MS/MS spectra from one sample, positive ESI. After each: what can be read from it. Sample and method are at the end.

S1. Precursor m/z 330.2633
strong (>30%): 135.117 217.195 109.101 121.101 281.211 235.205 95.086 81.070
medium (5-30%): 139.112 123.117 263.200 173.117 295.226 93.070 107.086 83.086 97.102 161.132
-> Ion C18H36NO4+, likely [M+NH4]+ of C18H32O4; structure open. It comes off at 10.0 min.
Fragment ions: m/z 235.205 C16H27O+ (C2H9NO3 lost); m/z 217.195 C16H25+ (C2H11NO4 lost); m/z 173.117 C9H17O3+ (C9H19NO lost); m/z 161.132 C12H17+ (C6H19NO4 lost); m/z 139.112 C9H15O+ (C9H21NO3 lost); m/z 135.117 C10H15+ (C8H21NO4 lost); m/z 123.117 C9H15+; m/z 121.101 C9H13+; m/z 109.101 C8H13+; m/z 107.086 C8H11+; m/z 97.102 C7H13+; m/z 95.086 C7H11+; m/z 93.070 C7H9+; m/z 83.086 C6H11+; m/z 81.070 C6H9+

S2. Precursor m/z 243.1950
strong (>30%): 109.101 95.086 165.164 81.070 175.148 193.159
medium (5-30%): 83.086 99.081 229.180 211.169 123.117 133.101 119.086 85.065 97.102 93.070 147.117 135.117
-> Ion C14H27O3+, likely [M+H]+ of C14H26O3; structure open. It comes off at 10.3 min.
Fragment ions: m/z 229.180 C13H25O3+ (CH2 lost); m/z 211.169 C13H23O2+ (CH4O lost); m/z 193.159 C13H21O+ (CH6O2 lost); m/z 175.148 C13H19+ (CH8O3 lost); m/z 165.164 C12H21+ (C2H6O3 lost); m/z 147.117 C11H15+ (C3H12O3 lost); m/z 123.117 C9H15+ (C5H12O3 lost); m/z 119.086 C9H11+ (C5H16O3 lost); m/z 109.101 C8H13+ (C6H14O3 lost); m/z 99.081 C6H11O+ (C8H16O2 lost); m/z 97.102 C7H13+ (C7H14O3 lost); m/z 95.086 C7H11+ (C7H16O3 lost); m/z 93.070 C7H9+ (C7H18O3 lost); m/z 85.065 C5H9O+ (C9H18O2 lost); m/z 83.086 C6H11+ (C8H16O3 lost); m/z 81.070 C6H9+ (C8H18O3 lost)
Structure candidates for C14H26O3 [M+H]+, most likely first: 0.09 methyl 8-oxotridecanoate, CCCCCC(=O)CCCCCCC(=O)OC; 0.04 methyl 12-oxotridecanoate, COC(=O)CCCCCCCCCCC(C)=O; 0.04 methyl 9-oxotridecanoate, CCCCC(=O)CCCCCCCC(=O)OC; 0.83 not listed

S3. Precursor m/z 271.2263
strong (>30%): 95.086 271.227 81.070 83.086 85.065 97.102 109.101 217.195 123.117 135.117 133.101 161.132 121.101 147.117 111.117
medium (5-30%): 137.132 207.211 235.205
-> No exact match. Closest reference: 12-Hydroxy lauric acid, O=C(O)CCCCCCCCCCCO ([M+H]+ 217.1798), shifted by +54.0470 (+C4H6). That gives C16H30O3 ([M+H]+). The scaffold is a hypothesis. It comes off at 10.3 min.
Fragment ions: m/z 271.227 C16H31O3+ (precursor); m/z 235.205 C16H27O+ (2 H2O lost); m/z 217.195 C16H25+ (3 H2O lost); m/z 147.117 C11H15+ (C5H16O3 lost); m/z 137.132 C10H17+ (C6H14O3 lost); m/z 135.117 C10H15+ (C6H16O3 lost); m/z 123.117 C9H15+ (C7H16O3 lost); m/z 121.101 C9H13+ (C7H18O3 lost); m/z 111.117 C8H15+ (C8H16O3 lost); m/z 109.101 C8H13+ (C8H18O3 lost); m/z 97.102 C7H13+ (C9H18O3 lost); m/z 95.086 C7H11+ (C9H20O3 lost); m/z 85.065 C5H9O+ (C11H22O2 lost); m/z 83.086 C6H11+ (C10H20O3 lost); m/z 81.070 C6H9+ (C10H22O3 lost)

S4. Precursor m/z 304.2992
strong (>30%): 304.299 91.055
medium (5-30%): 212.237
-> Ion formula C21H38N+; adduct and structure open. It comes off at 10.3 min.
Fragment ions: m/z 304.299 C21H38N+ (precursor); m/z 212.237 C14H30N+ (C7H8 lost); m/z 91.055 C7H7+

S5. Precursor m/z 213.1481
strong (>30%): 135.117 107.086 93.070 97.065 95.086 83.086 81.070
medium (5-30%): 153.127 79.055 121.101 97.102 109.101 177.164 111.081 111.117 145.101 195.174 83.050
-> Level 3: related to the [M+H-H2O]+ ion of Brassylic acid, O=C(O)CCCCCCCCCCCC(=O)O, with -CH2 (-14.0157 Da). Ion formula C12H21O3+. The scaffold is a hypothesis. It comes off at 10.2 min.
Fragment ions: m/z 145.101 C11H13+ (CH8O3 lost); m/z 135.117 C10H15+ (C2H6O3 lost); m/z 121.101 C9H13+ (C3H8O3 lost); m/z 111.117 C8H15+ (C4H6O3 lost); m/z 111.081 C7H11O+ (C5H10O2 lost); m/z 109.101 C8H13+ (C4H8O3 lost); m/z 107.086 C8H11+ (C4H10O3 lost); m/z 97.102 C7H13+ (C5H8O3 lost); m/z 97.065 C6H9O+ (C6H12O2 lost); m/z 95.086 C7H11+ (C5H10O3 lost); m/z 93.070 C7H9+ (C5H12O3 lost); m/z 83.086 C6H11+ (C6H10O3 lost); m/z 83.050 C5H7O+ (C7H14O2 lost); m/z 81.070 C6H9+ (C6H12O3 lost); m/z 79.055 C6H7+ (C6H14O3 lost)

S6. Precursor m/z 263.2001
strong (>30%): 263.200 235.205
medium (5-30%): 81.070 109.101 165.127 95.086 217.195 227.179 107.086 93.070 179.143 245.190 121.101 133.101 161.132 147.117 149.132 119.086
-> Ion formula C17H27O2+; adduct and structure open. May be an in-source fragment. It comes off at 9.9 min.
Fragment ions: m/z 263.200 C17H27O2+ (precursor); m/z 245.190 C17H25O+ (H2O lost); m/z 235.205 C16H27O+ (CO lost); m/z 227.179 C17H23+ (2 H2O lost); m/z 217.195 C16H25+ (CH2O2 lost); m/z 179.143 C12H19O+ (C5H8O lost); m/z 165.127 C11H17O+ (C6H10O lost); m/z 161.132 C12H17+ (C5H10O2 lost); m/z 149.132 C11H17+ (C6H10O2 lost); m/z 147.117 C11H15+ (C6H12O2 lost); m/z 121.101 C9H13+ (C8H14O2 lost); m/z 119.086 C9H11+ (C8H16O2 lost); m/z 109.101 C8H13+ (C9H14O2 lost); m/z 107.086 C8H11+ (C9H16O2 lost); m/z 95.086 C7H11+ (C10H16O2 lost); m/z 93.070 C7H9+ (C10H18O2 lost); m/z 81.070 C6H9+ (C11H18O2 lost)

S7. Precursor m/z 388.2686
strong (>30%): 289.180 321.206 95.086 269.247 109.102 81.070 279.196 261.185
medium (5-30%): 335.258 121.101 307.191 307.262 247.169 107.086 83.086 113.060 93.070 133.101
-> Ion C20H38NO6+, likely [M+NH4]+ of C20H34O6; structure open. It comes off at 10.3 min.
Fragment ions: m/z 321.206 C19H29O4+ (CH9NO2 lost); m/z 307.191 C18H27O4+ (C2H11NO2 lost); m/z 289.180 C18H25O3+ (C2H13NO3 lost); m/z 279.196 C17H27O3+ (C3H11NO3 lost); m/z 269.247 C17H33O2+ (C3H5NO4 lost); m/z 261.185 C17H25O2+ (C3H13NO4 lost); m/z 121.101 C9H13+; m/z 113.060 C6H9O2+; m/z 109.102 C8H13+; m/z 107.086 C8H11+; m/z 95.086 C7H11+; m/z 93.070 C7H9+; m/z 83.086 C6H11+; m/z 81.070 C6H9+

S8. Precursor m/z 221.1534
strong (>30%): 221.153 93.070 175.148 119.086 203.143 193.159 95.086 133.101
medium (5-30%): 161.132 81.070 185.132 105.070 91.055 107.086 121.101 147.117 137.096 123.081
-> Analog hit: 5-hydroxyculmorin | CC1(C)C(O)CCC2(C)C3C(O)CC2(C)C(O)C31 | [M+H-2H2O]+ | delta +1.9793 | +O -CH2. Ion formula C14H21O2+. The scaffold is a hypothesis. It comes off at 9.9 min.
Fragment ions: m/z 221.153 C14H21O2+ (precursor); m/z 203.143 C14H19O+ (H2O lost); m/z 193.159 C13H21O+ (CO lost); m/z 175.148 C13H19+ (CH2O2 lost); m/z 161.132 C12H17+ (C2H4O2 lost); m/z 147.117 C11H15+ (C3H6O2 lost); m/z 137.096 C9H13O+ (C5H8O lost); m/z 123.081 C8H11O+ (C6H10O lost); m/z 121.101 C9H13+ (C5H8O2 lost); m/z 119.086 C9H11+ (C5H10O2 lost); m/z 107.086 C8H11+ (C6H10O2 lost); m/z 105.070 C8H9+ (C6H12O2 lost); m/z 95.086 C7H11+ (C7H10O2 lost); m/z 93.070 C7H9+ (C7H12O2 lost); m/z 91.055 C7H7+ (C7H14O2 lost); m/z 81.070 C6H9+ (C8H12O2 lost)

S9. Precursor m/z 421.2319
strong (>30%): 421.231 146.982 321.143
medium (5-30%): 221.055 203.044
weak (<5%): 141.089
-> Ion C18H39NaO7P+, likely [M+Na]+ of C18H39O7P; structure open. It comes off at 10.4 min.
Fragment ions: m/z 421.231 C18H39NaO7P+ (precursor); m/z 221.055 C6H15NaO5P+; m/z 203.044 C6H13NaO4P+; m/z 146.982 C2H5NaO4P+; m/z 141.089 C6H14NaO2+
Structure candidates for C18H39O7P [M+Na]+, most likely first: 0.17 Tri(butoxyethyl)phosphate, CCCCOCCOP(=O)(OCCOCCCC)OCCOCCCC; 0.83 not listed

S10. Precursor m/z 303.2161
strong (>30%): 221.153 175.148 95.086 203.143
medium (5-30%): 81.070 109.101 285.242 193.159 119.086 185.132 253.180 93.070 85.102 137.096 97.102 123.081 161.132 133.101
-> Ion C16H31O5+, likely [M+H]+ of C16H30O5; structure open. It comes off at 9.9 min.
Fragment ions: m/z 253.180 C15H25O3+ (CH6O2 lost); m/z 221.153 C14H21O2+ (C2H10O3 lost); m/z 203.143 C14H19O+ (C2H12O4 lost); m/z 193.159 C13H21O+ (C3H10O4 lost); m/z 185.132 C14H17+ (C2H14O5 lost); m/z 175.148 C13H19+ (C3H12O5 lost); m/z 161.132 C12H17+ (C4H14O5 lost); m/z 137.096 C9H13O+ (C7H18O4 lost); m/z 123.081 C8H11O+ (C8H20O4 lost); m/z 119.086 C9H11+ (C7H20O5 lost); m/z 109.101 C8H13+ (C8H18O5 lost); m/z 97.102 C7H13+; m/z 95.086 C7H11+; m/z 93.070 C7H9+; m/z 85.102 C6H13+; m/z 81.070 C6H9+

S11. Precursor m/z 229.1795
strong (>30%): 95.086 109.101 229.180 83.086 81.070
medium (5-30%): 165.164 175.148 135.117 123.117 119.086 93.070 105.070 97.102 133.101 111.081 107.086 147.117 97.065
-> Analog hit: Brassylic acid | O=C(O)CCCCCCCCCCCC(=O)O | [M+H-H2O]+ | delta +2.0157 | +H2. Ion formula C13H25O3+. Most simply two more hydrogens (a reduced form), position undetermined. The link is tentative. It comes off at 10.2 min.
Fragment ions: m/z 229.180 C13H25O3+ (precursor); m/z 175.148 C13H19+ (3 H2O lost); m/z 165.164 C12H21+ (CH2O2 + H2O lost); m/z 147.117 C11H15+ (C2H10O3 lost); m/z 135.117 C10H15+ (C3H10O3 lost); m/z 123.117 C9H15+ (C4H10O3 lost); m/z 119.086 C9H11+ (C4H14O3 lost); m/z 111.081 C7H11O+ (C6H14O2 lost); m/z 109.101 C8H13+ (C5H12O3 lost); m/z 107.086 C8H11+ (C5H14O3 lost); m/z 105.070 C8H9+ (C5H16O3 lost); m/z 97.102 C7H13+ (C6H12O3 lost); m/z 97.065 C6H9O+ (C7H16O2 lost); m/z 95.086 C7H11+ (C6H14O3 lost); m/z 93.070 C7H9+ (C6H16O3 lost); m/z 83.086 C6H11+ (C7H14O3 lost); m/z 81.070 C6H9+ (C7H16O3 lost)

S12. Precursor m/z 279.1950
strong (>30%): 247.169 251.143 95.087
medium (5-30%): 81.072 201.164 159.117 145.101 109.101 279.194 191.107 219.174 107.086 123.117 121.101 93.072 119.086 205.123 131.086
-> Ion formula C17H27O3+; adduct and structure open. It comes off at 10.3 min.
Fragment ions: m/z 279.194 C17H27O3+ (precursor); m/z 247.169 C16H23O2+ (CH4O lost); m/z 219.174 C15H23O+ (C2H4O2 lost); m/z 205.123 C13H17O2+ (C4H10O lost); m/z 201.164 C15H21+ (C2H6O3 lost); m/z 191.107 C12H15O2+ (C5H12O lost); m/z 159.117 C12H15+ (C5H12O3 lost); m/z 145.101 C11H13+ (C6H14O3 lost); m/z 131.086 C10H11+ (C7H16O3 lost); m/z 123.117 C9H15+ (C8H12O3 lost); m/z 121.101 C9H13+ (C8H14O3 lost); m/z 119.086 C9H11+ (C8H16O3 lost); m/z 109.101 C8H13+ (C9H14O3 lost); m/z 107.086 C8H11+ (C9H16O3 lost)

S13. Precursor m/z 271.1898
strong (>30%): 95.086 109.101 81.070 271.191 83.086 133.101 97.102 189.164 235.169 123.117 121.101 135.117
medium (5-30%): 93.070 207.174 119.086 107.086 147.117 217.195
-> Level 3: related to the [M+H]+ ion of Neodihydroprotolichesterinic acid, CC1C(=O)OC(CCCCCCCCCC(C)(C)C)C1C(=O)O, with -C4H8 (-56.0626 Da). Formula C15H26O4, [M+H]+. The formula is firmer than the structure. It comes off at 10.2 min.
Fragment ions: m/z 271.191 C15H27O4+ (precursor); m/z 235.169 C15H23O2+ (2 H2O lost); m/z 207.174 C14H23O+ (CH2O2 + H2O lost); m/z 189.164 C14H21+ (CH6O4 lost); m/z 147.117 C11H15+ (C4H12O4 lost); m/z 135.117 C10H15+ (C5H12O4 lost); m/z 123.117 C9H15+ (C6H12O4 lost); m/z 121.101 C9H13+ (C6H14O4 lost); m/z 119.086 C9H11+ (C6H16O4 lost); m/z 109.101 C8H13+ (C7H14O4 lost); m/z 107.086 C8H11+ (C7H16O4 lost); m/z 97.102 C7H13+ (C8H14O4 lost); m/z 95.086 C7H11+ (C8H16O4 lost); m/z 93.070 C7H9+ (C8H18O4 lost); m/z 83.086 C6H11+ (C9H16O4 lost); m/z 81.070 C6H9+ (C9H18O4 lost)

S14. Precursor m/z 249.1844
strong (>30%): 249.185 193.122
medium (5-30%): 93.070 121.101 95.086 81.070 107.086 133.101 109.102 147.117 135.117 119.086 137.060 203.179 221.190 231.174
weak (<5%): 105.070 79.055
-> Ion formula C16H25O2+; adduct and structure open. It comes off at 10.3 min.
Fragment ions: m/z 249.185 C16H25O2+ (precursor); m/z 231.174 C16H23O+ (H2O lost); m/z 221.190 C15H25O+ (CO lost); m/z 203.179 C15H23+ (CH2O2 lost); m/z 193.122 C12H17O2+ (C4H8 lost); m/z 147.117 C11H15+ (C5H10O2 lost); m/z 137.060 C8H9O2+ (C8H16 lost); m/z 135.117 C10H15+ (C6H10O2 lost); m/z 121.101 C9H13+ (C7H12O2 lost); m/z 119.086 C9H11+ (C7H14O2 lost); m/z 109.102 C8H13+ (C8H12O2 lost); m/z 107.086 C8H11+ (C8H14O2 lost); m/z 105.070 C8H9+ (C8H16O2 lost); m/z 95.086 C7H11+ (C9H14O2 lost); m/z 93.070 C7H9+ (C9H16O2 lost); m/z 81.070 C6H9+ (C10H16O2 lost); m/z 79.055 C6H7+ (C10H18O2 lost)

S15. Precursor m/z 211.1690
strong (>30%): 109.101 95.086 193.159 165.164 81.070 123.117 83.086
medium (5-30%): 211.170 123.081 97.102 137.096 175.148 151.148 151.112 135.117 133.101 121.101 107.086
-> Ion formula C13H23O2+; adduct and structure open. It comes off at 9.9 min.
Fragment ions: m/z 211.170 C13H23O2+ (precursor); m/z 193.159 C13H21O+ (H2O lost); m/z 175.148 C13H19+ (2 H2O lost); m/z 165.164 C12H21+ (CH2O2 lost); m/z 151.148 C11H19+ (C2H4O2 lost); m/z 151.112 C10H15O+ (C3H8O lost); m/z 137.096 C9H13O+ (C4H10O lost); m/z 135.117 C10H15+ (C3H8O2 lost); m/z 123.117 C9H15+ (C4H8O2 lost); m/z 123.081 C8H11O+ (C5H12O lost); m/z 121.101 C9H13+ (C4H10O2 lost); m/z 109.101 C8H13+ (C5H10O2 lost); m/z 107.086 C8H11+ (C5H12O2 lost); m/z 97.102 C7H13+ (C6H10O2 lost); m/z 95.086 C7H11+ (C6H12O2 lost); m/z 83.086 C6H11+ (C7H12O2 lost); m/z 81.070 C6H9+ (C7H14O2 lost)

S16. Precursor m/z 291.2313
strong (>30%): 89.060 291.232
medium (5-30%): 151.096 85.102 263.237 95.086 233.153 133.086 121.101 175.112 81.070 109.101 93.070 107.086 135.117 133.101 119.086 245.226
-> Ion formula C19H31O2+; adduct and structure open. It comes off at 10.3 min.
Fragment ions: m/z 291.232 C19H31O2+ (precursor); m/z 263.237 C18H31O+ (CO lost); m/z 245.226 C18H29+ (CH2O2 lost); m/z 233.153 C15H21O2+ (C4H10 lost); m/z 175.112 C12H15O+ (C7H16O lost); m/z 135.117 C10H15+ (C9H16O2 lost); m/z 121.101 C9H13+ (C10H18O2 lost); m/z 119.086 C9H11+ (C10H20O2 lost); m/z 109.101 C8H13+ (C11H18O2 lost); m/z 107.086 C8H11+ (C11H20O2 lost); m/z 95.086 C7H11+ (C12H20O2 lost); m/z 93.070 C7H9+ (C12H22O2 lost); m/z 85.102 C6H13+; m/z 81.070 C6H9+

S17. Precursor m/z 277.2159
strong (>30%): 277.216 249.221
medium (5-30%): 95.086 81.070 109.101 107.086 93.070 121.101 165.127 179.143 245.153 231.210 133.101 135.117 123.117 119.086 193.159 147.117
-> Ion formula C18H29O2+; adduct and structure open. It comes off at 10.1 min.
Fragment ions: m/z 277.216 C18H29O2+ (precursor); m/z 249.221 C17H29O+ (CO lost); m/z 231.210 C17H27+ (CH2O2 lost); m/z 193.159 C13H21O+ (C5H8O lost); m/z 179.143 C12H19O+ (C6H10O lost); m/z 165.127 C11H17O+ (C7H12O lost); m/z 147.117 C11H15+ (C7H14O2 lost); m/z 135.117 C10H15+ (C8H14O2 lost); m/z 123.117 C9H15+ (C9H14O2 lost); m/z 121.101 C9H13+ (C9H16O2 lost); m/z 119.086 C9H11+ (C9H18O2 lost); m/z 109.101 C8H13+ (C10H16O2 lost); m/z 107.086 C8H11+ (C10H18O2 lost); m/z 95.086 C7H11+ (C11H18O2 lost); m/z 93.070 C7H9+ (C11H20O2 lost); m/z 81.070 C6H9+ (C12H20O2 lost)

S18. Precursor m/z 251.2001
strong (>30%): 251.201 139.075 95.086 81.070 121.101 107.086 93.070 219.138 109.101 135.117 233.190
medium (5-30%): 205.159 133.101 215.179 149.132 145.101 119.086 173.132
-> Ion formula C16H27O2+; adduct and structure open. It comes off at 10.0 min.
Fragment ions: m/z 251.201 C16H27O2+ (precursor); m/z 215.179 C16H23+ (2 H2O lost); m/z 205.159 C14H21O+ (C2H6O lost); m/z 173.132 C13H17+ (C3H10O2 lost); m/z 149.132 C11H17+ (C5H10O2 lost); m/z 139.075 C8H11O2+ (C8H16 lost); m/z 135.117 C10H15+ (C6H12O2 lost); m/z 121.101 C9H13+ (C7H14O2 lost); m/z 119.086 C9H11+ (C7H16O2 lost); m/z 109.101 C8H13+ (C8H14O2 lost); m/z 107.086 C8H11+ (C8H16O2 lost); m/z 95.086 C7H11+ (C9H16O2 lost); m/z 93.070 C7H9+ (C9H18O2 lost); m/z 81.070 C6H9+ (C10H18O2 lost)

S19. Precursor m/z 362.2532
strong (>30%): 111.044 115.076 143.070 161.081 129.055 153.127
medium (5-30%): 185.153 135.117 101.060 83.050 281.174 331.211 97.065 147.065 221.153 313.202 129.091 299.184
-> Ion C18H36NO6+, likely [M+NH4]+ of C18H32O6; structure open. It comes off at 10.4 min.
Fragment ions: m/z 313.202 C17H29O5+ (CH7NO lost); m/z 185.153 C11H21O2+ (C7H15NO4 lost); m/z 161.081 C7H13O4+; m/z 153.127 C10H17O+; m/z 147.065 C6H11O4+; m/z 143.070 C7H11O3+; m/z 135.117 C10H15+; m/z 129.091 C7H13O2+; m/z 129.055 C6H9O3+; m/z 115.076 C6H11O2+; m/z 111.044 C6H7O2+; m/z 101.060 C5H9O2+; m/z 97.065 C6H9O+; m/z 83.050 C5H7O+

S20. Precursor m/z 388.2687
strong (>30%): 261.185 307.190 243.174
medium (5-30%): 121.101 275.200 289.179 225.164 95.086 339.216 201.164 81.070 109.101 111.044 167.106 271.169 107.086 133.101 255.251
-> Ion C20H38NO6+, likely [M+NH4]+ of C20H34O6; structure open. It comes off at 9.9 min.
Fragment ions: m/z 261.185 C17H25O2+ (C3H13NO4 lost); m/z 243.174 C17H23O+ (C3H15NO5 lost); m/z 225.164 C17H21+ (C3H17NO6 lost); m/z 201.164 C15H21+ (C5H17NO6 lost); m/z 167.106 C10H15O2+; m/z 121.101 C9H13+; m/z 111.044 C6H7O2+; m/z 109.101 C8H13+; m/z 107.086 C8H11+; m/z 95.086 C7H11+; m/z 81.070 C6H9+

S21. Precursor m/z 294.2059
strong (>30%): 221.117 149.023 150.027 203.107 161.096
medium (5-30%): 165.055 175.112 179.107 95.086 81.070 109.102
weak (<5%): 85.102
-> Ion C17H28NO3+, likely [M+NH4]+ of C17H24O3; structure open. It comes off at 10.4 min.
Fragment ions: m/z 221.117 C13H17O3+ (C4H11N lost); m/z 179.107 C11H15O2+ (C6H13NO lost); m/z 175.112 C12H15O+ (C5H13NO2 lost); m/z 165.055 C9H9O3+ (C8H19N lost); m/z 161.096 C11H13O+ (C6H15NO2 lost); m/z 149.023 C8H5O3+ (C9H23N lost); m/z 109.102 C8H13+ (C9H15NO3 lost); m/z 95.086 C7H11+ (C10H17NO3 lost); m/z 85.102 C6H13+; m/z 81.070 C6H9+

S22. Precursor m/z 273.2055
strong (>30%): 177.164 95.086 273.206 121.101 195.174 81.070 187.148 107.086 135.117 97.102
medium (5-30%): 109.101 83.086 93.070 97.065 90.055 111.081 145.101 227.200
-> Ion C15H29O4+, likely [M+H]+ of C15H28O4; structure open. It comes off at 10.2 min.
Fragment ions: m/z 273.206 C15H29O4+ (precursor); m/z 227.200 C14H27O2+ (CH2O2 lost); m/z 195.174 C13H23O+ (C2H6O3 lost); m/z 187.148 C14H19+ (CH10O4 lost); m/z 177.164 C13H21+ (C2H8O4 lost); m/z 145.101 C11H13+ (C4H16O4 lost); m/z 135.117 C10H15+ (C5H14O4 lost); m/z 121.101 C9H13+ (C6H16O4 lost); m/z 111.081 C7H11O+ (C8H18O3 lost); m/z 109.101 C8H13+ (C7H16O4 lost); m/z 107.086 C8H11+ (C7H18O4 lost); m/z 97.102 C7H13+ (C8H16O4 lost); m/z 97.065 C6H9O+ (C9H20O3 lost); m/z 95.086 C7H11+ (C8H18O4 lost); m/z 93.070 C7H9+ (C8H20O4 lost); m/z 83.086 C6H11+ (C9H18O4 lost); m/z 81.070 C6H9+ (C9H20O4 lost)
Structure candidates for C15H28O4 [M+H]+, most likely first: 0.43 14-methoxy-14-oxotetradecanoic acid, COC(=O)CCCCCCCCCCCCC(=O)O; 0.06 Pentadecanedioic acid, O=C(O)CCCCCCCCCCCCCC(=O)O; 0.51 not listed

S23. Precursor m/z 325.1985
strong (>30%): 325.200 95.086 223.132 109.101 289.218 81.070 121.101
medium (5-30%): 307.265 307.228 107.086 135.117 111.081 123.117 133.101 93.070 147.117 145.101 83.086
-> Ion C16H30NaO5+, likely [M+Na]+ of C16H30O5; structure open. This ion alone may not settle the call. It comes off at 10.0 min.
Fragment ions: m/z 325.200 C16H30NaO5+ (precursor); m/z 223.132 C11H20NaO3+ (C5H10O2 lost); m/z 147.117 C11H15+ (C5H15NaO5 lost); m/z 145.101 C11H13+ (C5H17NaO5 lost); m/z 135.117 C10H15+ (C6H15NaO5 lost); m/z 123.117 C9H15+; m/z 121.101 C9H13+; m/z 111.081 C7H11O+; m/z 109.101 C8H13+; m/z 107.086 C8H11+; m/z 95.086 C7H11+; m/z 93.070 C7H9+; m/z 83.086 C6H11+; m/z 81.070 C6H9+

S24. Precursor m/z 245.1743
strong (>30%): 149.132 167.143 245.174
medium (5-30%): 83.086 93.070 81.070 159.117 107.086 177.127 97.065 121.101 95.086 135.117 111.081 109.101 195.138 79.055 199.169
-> Ion C13H25O4+, likely [M+H]+ of C13H24O4; structure open. It comes off at 10.4 min.
Fragment ions: m/z 245.174 C13H25O4+ (precursor); m/z 199.169 C12H23O2+ (CH2O2 lost); m/z 195.138 C12H19O2+ (CH6O2 lost); m/z 177.127 C12H17O+ (CH8O3 lost); m/z 167.143 C11H19O+ (C2H6O3 lost); m/z 159.117 C12H15+ (CH10O4 lost); m/z 149.132 C11H17+ (C2H8O4 lost); m/z 135.117 C10H15+ (C3H10O4 lost); m/z 121.101 C9H13+ (C4H12O4 lost); m/z 111.081 C7H11O+ (C6H14O3 lost); m/z 109.101 C8H13+ (C5H12O4 lost); m/z 107.086 C8H11+ (C5H14O4 lost); m/z 97.065 C6H9O+ (C7H16O3 lost); m/z 95.086 C7H11+ (C6H14O4 lost); m/z 93.070 C7H9+ (C6H16O4 lost); m/z 83.086 C6H11+ (C7H14O4 lost); m/z 81.070 C6H9+ (C7H16O4 lost); m/z 79.055 C6H7+ (C7H18O4 lost)
Structure candidates for C13H24O4 [M+H]+, most likely first: 0.08 12-methoxy-12-oxododecanoic acid, COC(=O)CCCCCCCCCCC(=O)O; 0.03 Brassylic acid, O=C(O)CCCCCCCCCCCC(=O)O; 0.89 not listed

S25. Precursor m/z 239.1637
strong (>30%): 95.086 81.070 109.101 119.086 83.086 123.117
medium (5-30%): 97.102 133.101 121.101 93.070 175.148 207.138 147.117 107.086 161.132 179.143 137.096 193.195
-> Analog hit: Dodecanedioic acid | O=C(O)CCCCCCCCCCC(=O)O | [M+H-H2O]+ | delta +26.0157 | +C2H2. Ion formula C14H23O3+. The formula is firmer than the structure. It comes off at 10.0 min.
Fragment ions: m/z 175.148 C13H19+ (CH2O2 + H2O lost); m/z 161.132 C12H17+ (C2H6O3 lost); m/z 147.117 C11H15+ (C3H8O3 lost); m/z 137.096 C9H13O+ (C5H10O2 lost); m/z 123.117 C9H15+ (C5H8O3 lost); m/z 121.101 C9H13+ (C5H10O3 lost); m/z 119.086 C9H11+ (C5H12O3 lost); m/z 109.101 C8H13+ (C6H10O3 lost); m/z 107.086 C8H11+ (C6H12O3 lost); m/z 97.102 C7H13+ (C7H10O3 lost); m/z 95.086 C7H11+ (C7H12O3 lost); m/z 93.070 C7H9+ (C7H14O3 lost); m/z 83.086 C6H11+ (C8H12O3 lost); m/z 81.070 C6H9+ (C8H14O3 lost)

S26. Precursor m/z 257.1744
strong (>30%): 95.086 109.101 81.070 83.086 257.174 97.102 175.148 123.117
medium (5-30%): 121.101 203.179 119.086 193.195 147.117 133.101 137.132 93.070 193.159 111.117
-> Ion formula C14H25O4+; adduct and structure open. Class: Fatty Acyls. It comes off at 10.0 min.
Fragment ions: m/z 257.174 C14H25O4+ (precursor); m/z 193.159 C13H21O+ (CH2O2 + H2O lost); m/z 175.148 C13H19+ (CH6O4 lost); m/z 147.117 C11H15+ (C3H10O4 lost); m/z 137.132 C10H17+ (C4H8O4 lost); m/z 123.117 C9H15+ (C5H10O4 lost); m/z 121.101 C9H13+ (C5H12O4 lost); m/z 119.086 C9H11+ (C5H14O4 lost); m/z 111.117 C8H15+ (C6H10O4 lost); m/z 109.101 C8H13+ (C6H12O4 lost); m/z 97.102 C7H13+ (C7H12O4 lost); m/z 95.086 C7H11+ (C7H14O4 lost); m/z 93.070 C7H9+ (C7H16O4 lost); m/z 83.086 C6H11+ (C8H14O4 lost); m/z 81.070 C6H9+ (C8H16O4 lost)

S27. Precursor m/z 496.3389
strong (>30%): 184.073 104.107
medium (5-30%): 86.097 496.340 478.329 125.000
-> lysophosphatidylcholine; LPC 16:0; C24H50NO7P; [M+H]+. It comes off at 10.2 min.
Fragment ions: m/z 496.340 C24H51NO7P+ (precursor); m/z 478.329 C24H49NO6P+ (H2O lost); m/z 184.073 C5H15NO4P+; m/z 125.000 C2H6O4P+; m/z 104.107 C5H14NO+; m/z 86.097 C5H12N+

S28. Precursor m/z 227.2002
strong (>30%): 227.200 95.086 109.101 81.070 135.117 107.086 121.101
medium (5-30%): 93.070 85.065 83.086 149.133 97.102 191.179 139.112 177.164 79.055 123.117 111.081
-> Ion C14H27O2+, likely [M+H]+ of C14H26O2; structure open. It comes off at 10.1 min.
Fragment ions: m/z 227.200 C14H27O2+ (precursor); m/z 191.179 C14H23+ (2 H2O lost); m/z 177.164 C13H21+ (CH6O2 lost); m/z 149.133 C11H17+ (C3H10O2 lost); m/z 139.112 C9H15O+ (C5H12O lost); m/z 123.117 C9H15+ (C5H12O2 lost); m/z 121.101 C9H13+ (C5H14O2 lost); m/z 111.081 C7H11O+ (C7H16O lost); m/z 109.101 C8H13+ (C6H14O2 lost); m/z 107.086 C8H11+ (C6H16O2 lost); m/z 97.102 C7H13+ (C7H14O2 lost); m/z 95.086 C7H11+ (C7H16O2 lost); m/z 93.070 C7H9+ (C7H18O2 lost); m/z 85.065 C5H9O+ (C9H18O lost); m/z 83.086 C6H11+ (C8H16O2 lost); m/z 81.070 C6H9+ (C8H18O2 lost); m/z 79.055 C6H7+ (C8H20O2 lost)
Structure candidates for C14H26O2 [M+H]+, most likely first: 0.26 14-hydroxytetradec-9-en-2-one, CC(=O)CCCCCCC=CCCCCO; 0.74 not listed

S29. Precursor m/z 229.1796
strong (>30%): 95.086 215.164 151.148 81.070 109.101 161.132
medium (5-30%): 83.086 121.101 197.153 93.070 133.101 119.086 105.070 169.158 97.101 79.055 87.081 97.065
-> Ion C13H25O3+, likely [M+H]+ of C13H24O3; structure open. It comes off at 9.9 min.
Fragment ions: m/z 215.164 C12H23O3+ (CH2 lost); m/z 197.153 C12H21O2+ (CH4O lost); m/z 169.158 C11H21O+ (C2H4O2 lost); m/z 161.132 C12H17+ (CH8O3 lost); m/z 151.148 C11H19+ (C2H6O3 lost); m/z 121.101 C9H13+ (C4H12O3 lost); m/z 119.086 C9H11+ (C4H14O3 lost); m/z 109.101 C8H13+ (C5H12O3 lost); m/z 105.070 C8H9+ (C5H16O3 lost); m/z 97.101 C7H13+ (C6H12O3 lost); m/z 97.065 C6H9O+ (C7H16O2 lost); m/z 95.086 C7H11+ (C6H14O3 lost); m/z 93.070 C7H9+ (C6H16O3 lost); m/z 87.081 C5H11O+ (C8H14O2 lost); m/z 83.086 C6H11+ (C7H14O3 lost); m/z 81.070 C6H9+ (C7H16O3 lost); m/z 79.055 C6H7+ (C7H18O3 lost)

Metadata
Source given for the study: environmental samples
Mass spectrometer: Q Exactive
Study design: Twenty-five common xenobiotics were spiked at several amounts into coastal seawater and stored at pH 2 or pH 7 for 20 h. Samples were then extracted on PPL resin to test extraction efficiency and possible hydrolytic degradation.
Setting: coastal seawater pier
Time: 20 h
Treatment: xenobiotic mix spike
Dose: 0 ng
Storage ph: 2
Material: seawater extracted on PPL resin
Project: Ocean Xenobiotoc PPL Extraction Efficiency Experiment
Tags: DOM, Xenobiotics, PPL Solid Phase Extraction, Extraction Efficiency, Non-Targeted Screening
